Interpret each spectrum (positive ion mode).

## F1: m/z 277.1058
187.038,7 [C11H7O3+ loss of C4H10O2] 189.050,4 201.052,7 [C12H9O3+ loss of C3H8O2] 203.027,7 213.051,9 [C13H9O3+ loss of C2H8O2] 219.062,9 [C12H11O4+ loss of C3H6O] 227.069,17 [C14H11O3+ loss of CH6O2] 229.048,50 [C13H9O4+ loss of C2H8O] 230.053,4 234.949,7 235.954,4 243.060,5 257.956,4 258.077,10 259.094,100 [C15H15O4+ loss of H2O] 260.103,20 277.107,66 [C15H17O5+ precursor]
-> Likely formula C15H16O5 ([M+H]+, ion C15H17O5+). Likely class: Coumarins and derivatives. Estimated probability 0.96. RT = 209 s

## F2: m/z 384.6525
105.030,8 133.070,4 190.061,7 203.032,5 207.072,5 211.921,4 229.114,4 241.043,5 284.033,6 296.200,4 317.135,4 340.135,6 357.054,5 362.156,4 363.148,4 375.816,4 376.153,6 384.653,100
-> No annotation. RT = 218 s

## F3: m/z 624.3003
337.181,30 [C15H29O8+] 355.191,28 [C15H31O9+] 381.208,27 [C17H33O9+] 405.207,31 [C19H33O9+] 407.218,20 423.216,38 [C19H35O10+] 424.222,21 441.225,48 [C26H33O6+ loss of C5H13NO6] 445.221,23 451.210,60 [C20H35O11+ loss of C11H11NO] 459.237,22 469.216,85 487.232,94 525.243,36 [C30H37O8+ loss of CH9NO4] 529.244,20 547.255,100 548.254,23 607.269,29 [C31H43O12+ loss of NH3]
-> Composition C31H46NO12+; not identified further. Estimated probability 0.99. RT = 226 s

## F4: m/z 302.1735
142.065,16 [C10H8N+ loss of C8H16O3] 180.078,6 181.086,21 184.114,7 196.111,9 [C14H14N+ loss of C4H10O3] 212.108,18 214.122,100 [C14H16NO+ loss of C4H8O2] 215.101,5 215.125,6 230.119,9 242.114,19 [C15H16NO2+ loss of C3H8O] 243.127,7 256.168,18 [C17H22NO+ loss of CH2O2] 259.094,6 269.072,5 284.164,47 [C18H22NO2+ loss of H2O] 285.166,9 302.175,43 [C18H24NO3+ precursor]
-> Likely formula C18H23NO3 ([M+H]+, ion C18H24NO3+). Estimated probability 0.92. RT = 271 s

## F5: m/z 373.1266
282.093,3 283.093,2 [C17H15O4+ loss of C3H6O3] 295.061,2 311.094,2 312.095,7 313.068,3 [C17H13O6+ loss of C3H8O] 313.106,3 315.083,5 [C17H15O6+ loss of C3H6O] 327.084,2 [C18H15O6+ loss of C2H6O] 329.100,6 [C18H17O6+ loss of C2H4O] 330.098,2 340.094,3 341.097,3 [C19H17O6+ loss of CH4O] 343.080,20 [C18H15O7+ loss of C2H6] 344.085,7 357.094,4 [C19H17O7+ loss of CH4] 358.101,7 373.126,100 [C20H21O7+ precursor]
-> Formula C20H20O7, ion [M+H]+. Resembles Sinensetin (c1(-c2cc(=O)c3c(OC)c(OC)c(OC)cc3o2)ccc(OC)c(OC)c1) but not peak for peak; possibly an isomer. The isomer Quercetin Pentamethyl Ether (COc1cc(OC)c2c(=O)c(OC)c(-c3ccc(OC)c(OC)c3)oc2c1) fits about as well. RT = 292 s

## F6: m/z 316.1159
149.059,4 [C9H9O2+ loss of C8H9NO3] 215.055,2 258.076,8 [C14H12NO4+ loss of C3H6O] 259.083,2 272.092,3 284.057,4 286.070,41 [C15H12NO5+ loss of C2H6] 287.075,6 301.098,4 316.117,100 [C17H18NO5+ precursor]
-> Likely formula C17H17NO5 ([M+H]+, ion C17H18NO5+). Estimated probability 0.97. RT = 363 s

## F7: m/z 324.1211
150.053,2 [C8H8NO2+ loss of C11H10O2] 228.070,2 266.079,5 [C16H12NO3+ loss of C3H6O] 267.086,3 268.059,8 [C15H10NO4+ loss of C4H8] 276.063,2 [C17H10NO3+ loss of C2H8O] 280.088,2 281.072,4 291.089,3 294.074,41 [C17H12NO4+ loss of C2H6] 295.078,5 296.122,2 305.900,2 306.112,2 [C19H16NO3+ loss of H2O] 308.091,5 [C18H14NO4+ loss of CH4] 309.097,3 324.122,100 [C19H18NO4+ precursor]
-> Composition C19H18NO4+; not identified further. Estimated probability 1.00. RT = 395 s

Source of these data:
Organism or sample type: Citrus sinensis
Acquired on: maXis 4G
Preparation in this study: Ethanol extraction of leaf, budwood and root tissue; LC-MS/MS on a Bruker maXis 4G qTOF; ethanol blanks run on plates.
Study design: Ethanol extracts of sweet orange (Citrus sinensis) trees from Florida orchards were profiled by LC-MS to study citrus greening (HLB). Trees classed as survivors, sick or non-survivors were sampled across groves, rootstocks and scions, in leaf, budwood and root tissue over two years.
Strain: Valencia scion
Material: Roots
Extract: ethanol
Disease rating: 5
Genotype: rootstock Swingle
Setting: orchard grove
Study: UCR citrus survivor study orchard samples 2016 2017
